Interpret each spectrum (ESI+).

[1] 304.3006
304.299 1.00 C21H38N+ precursor
279.871 0.05
199.169 0.19
172.808 0.04
164.930 0.05
127.827 0.04
111.117 0.54 C8H15+ (loss of C13H23N)
91.054 0.06 C7H7+
69.070 0.06 C5H9+
55.908 0.04
ID: Composition C21H38N+; not identified further.

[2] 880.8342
710.500 0.23
642.672 0.23
629.482 0.25
607.564 0.42 C39H75O4+
579.535 1.00 C37H71O4+
566.248 0.23
563.928 0.27
556.583 0.24
506.417 0.28
479.680 0.26
377.830 0.20
371.276 0.27 C21H39O5+
346.319 0.24
232.220 0.21
107.946 0.22
79.083 0.20
71.929 0.19
ID: triacylglycerol; TG 52:0; C55H106O6; [M+NH4]+. Sum composition; the individual chains are not resolved.

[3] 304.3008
304.298 1.00 C21H38N+ precursor
199.169 0.13
164.929 0.07
114.885 0.04
111.116 0.41 C8H15+ (loss of C13H23N)
96.937 0.04
69.070 0.06 C5H9+
53.979 0.03
ID: Composition C21H38N+; not identified further.

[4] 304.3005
304.299 1.00 C21H38N+ precursor
212.237 0.10 C14H30N+ (loss of C7H8)
199.169 0.15
179.033 0.04
164.929 0.06
142.037 0.05
124.095 0.05
111.117 0.49 C8H15+ (loss of C13H23N)
97.933 0.05
91.055 0.08 C7H7+
69.070 0.06 C5H9+
ID: Composition C21H38N+; not identified further.

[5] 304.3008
304.298 1.00 C21H38N+ precursor
212.236 0.09 C14H30N+ (loss of C7H8)
199.169 0.22
164.930 0.12
117.111 0.05
111.942 0.05
111.117 0.48 C8H15+ (loss of C13H23N)
91.054 0.09 C7H7+
69.070 0.10 C5H9+
ID: Composition C21H38N+; not identified further.

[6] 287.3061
287.304 1.00 C17H39N2O+ precursor
270.278 0.11 C17H36NO+ (loss of NH3)
226.253 0.02 C15H32N+ (loss of C2H7NO)
216.120 0.02
112.933 0.02
74.060 0.01 C3H8NO+
52.026 0.01
ID: Tentative composition C17H39N2O+.

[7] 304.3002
304.298 1.00 C21H38N+ precursor
295.980 0.05
212.236 0.05 C14H30N+ (loss of C7H8)
199.169 0.16
198.207 0.05
164.930 0.09
128.170 0.04
111.117 0.47 C8H15+ (loss of C13H23N)
91.054 0.06 C7H7+
69.070 0.05 C5H9+
ID: Composition C21H38N+; not identified further.

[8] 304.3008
304.299 1.00 C21H38N+ precursor
248.194 0.05
219.843 0.04
199.169 0.15
164.930 0.05
111.117 0.45 C8H15+ (loss of C13H23N)
91.054 0.06 C7H7+
69.070 0.07 C5H9+
50.998 0.04
ID: Composition C21H38N+; not identified further.

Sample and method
Source: Homo sapiens
Instrument: Thermo Q Exactive Orbitrap
Preparation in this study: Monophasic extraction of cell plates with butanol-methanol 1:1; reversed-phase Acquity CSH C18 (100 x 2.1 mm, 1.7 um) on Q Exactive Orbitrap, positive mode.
Strain: CWR22res
Extract: butanol-methanol 1:1
Genotype: THEM6 overexpression
Material: prostate cancer cells
Sample: condition: CWR22res_T6_OE
Study: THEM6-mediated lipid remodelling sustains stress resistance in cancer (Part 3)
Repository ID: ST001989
